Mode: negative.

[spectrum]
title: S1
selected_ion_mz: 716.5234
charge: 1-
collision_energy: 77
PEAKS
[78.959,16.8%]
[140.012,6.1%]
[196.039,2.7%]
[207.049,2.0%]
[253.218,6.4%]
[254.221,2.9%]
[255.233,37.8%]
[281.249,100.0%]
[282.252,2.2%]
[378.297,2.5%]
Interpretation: Fragments are those of a phosphatidylethanolamine. Mass fits PE 16:0_18:1, C39H76NO8P, as [M-H]-. Eluted at 188 s.
Peak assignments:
  281.249: C18H33O2-
  255.233: C16H31O2-
  253.218: C16H29O2-
  140.012: C2H7NO4P-
  78.959: O3P-

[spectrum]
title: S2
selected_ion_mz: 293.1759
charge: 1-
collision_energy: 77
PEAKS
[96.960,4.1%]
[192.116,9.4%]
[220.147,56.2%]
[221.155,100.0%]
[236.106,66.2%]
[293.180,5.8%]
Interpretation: Precursor ion composition C17H25O4-; no structure assigned. Eluted at 190 s.
Peak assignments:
  236.106: C13H16O4-•
  221.155: C14H21O2- (C3H4O2 lost)
  220.147: C14H20O2-•

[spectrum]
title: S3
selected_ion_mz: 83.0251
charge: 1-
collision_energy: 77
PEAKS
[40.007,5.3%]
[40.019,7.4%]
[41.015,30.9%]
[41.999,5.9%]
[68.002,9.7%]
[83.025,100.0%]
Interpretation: The ion is C3H3N2O-. (p = 1.00). Eluted at 191 s.
Peak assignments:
  83.025: C3H3N2O- (precursor)
  68.002: C2N2O-•
  41.999: CNO- (C2H3N lost)
  40.019: C2H2N- (HNCO lost)

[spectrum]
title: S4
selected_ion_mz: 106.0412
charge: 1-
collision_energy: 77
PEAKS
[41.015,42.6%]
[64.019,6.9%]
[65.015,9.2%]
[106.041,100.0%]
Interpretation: Ion C5H4N3-, likely [M-H]- of C5H5N3; structure open. (p = 0.90). Eluted at 191 s.
Peak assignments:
  106.041: C5H4N3- (precursor)
  65.015: C3HN2- (C2H3N lost)
  64.019: C4H2N- (CH2N2 lost)
Possible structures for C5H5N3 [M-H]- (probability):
  5-ethynyl-1H-imidazol-2-amine, C#Cc1cnc(N)[nH]1 (11%)
  CC(CC#N)=NC#N (in silico) (4%)
  other (85%)

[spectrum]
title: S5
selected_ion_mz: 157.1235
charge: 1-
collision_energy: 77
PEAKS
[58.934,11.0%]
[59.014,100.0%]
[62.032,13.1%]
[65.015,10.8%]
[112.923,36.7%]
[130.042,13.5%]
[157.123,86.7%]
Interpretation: Ion C9H17O2-, likely [M-H]- of C9H18O2; structure open. (p = 0.97). Eluted at 191 s.
Peak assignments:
  157.123: C9H17O2- (precursor)
  59.014: C2H3O2- (C7H14 lost)
Possible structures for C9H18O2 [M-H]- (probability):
  3,5,5-trimethyl-hexanoic acid, CC(CC(=O)O)CC(C)(C)C (33%)
  Heptyl acetate, CCCCCCCOC(C)=O (3%)
  other (64%)

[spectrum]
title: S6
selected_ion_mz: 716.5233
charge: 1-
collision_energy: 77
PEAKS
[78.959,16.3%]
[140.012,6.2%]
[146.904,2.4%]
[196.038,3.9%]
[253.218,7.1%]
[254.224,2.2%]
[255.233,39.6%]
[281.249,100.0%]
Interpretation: phosphatidylethanolamine; PE 16:0_18:1; C39H76NO8P; [M-H]-. Eluted at 192 s.
Peak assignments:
  281.249: C18H33O2-
  255.233: C16H31O2-
  253.218: C16H29O2-
  140.012: C2H7NO4P-
  78.959: O3P-

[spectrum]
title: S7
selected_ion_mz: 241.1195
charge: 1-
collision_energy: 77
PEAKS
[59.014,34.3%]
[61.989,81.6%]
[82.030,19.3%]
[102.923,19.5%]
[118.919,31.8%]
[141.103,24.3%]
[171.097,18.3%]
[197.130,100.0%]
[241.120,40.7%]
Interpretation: The ion is C11H17N2O4-. Likely class: Carboxylic acids and derivatives. (p = 0.99). Eluted at 192 s.
Peak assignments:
  241.120: C11H17N2O4- (precursor)
  197.130: C10H17N2O2- (CO2 lost)
  141.103: C7H13N2O-
  82.030: C4H4NO-
  59.014: C2H3O2-

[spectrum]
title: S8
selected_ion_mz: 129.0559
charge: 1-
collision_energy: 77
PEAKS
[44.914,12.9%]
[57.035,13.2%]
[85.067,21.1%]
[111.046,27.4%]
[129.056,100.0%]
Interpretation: Ion C6H9O3-, likely [M-H]- of C6H10O3; structure open. (p = 0.90). Eluted at 193 s.
Peak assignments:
  129.056: C6H9O3- (precursor)
  111.046: C6H7O2- (H2O lost)
  85.067: C5H9O- (CO2 lost)
  57.035: C3H5O- (C3H4O2 lost)
Possible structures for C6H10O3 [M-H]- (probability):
  4-keto-n-caproic acid, CCC(=O)CCC(=O)O (26%)
  6-Oxohexanoic acid, O=CCCCCC(=O)O (14%)
  C=C(CO)CCC(=O)O (in silico) (3%)
  other (57%)

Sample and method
Acquired on: Thermo Orbitrap Exploris 240
This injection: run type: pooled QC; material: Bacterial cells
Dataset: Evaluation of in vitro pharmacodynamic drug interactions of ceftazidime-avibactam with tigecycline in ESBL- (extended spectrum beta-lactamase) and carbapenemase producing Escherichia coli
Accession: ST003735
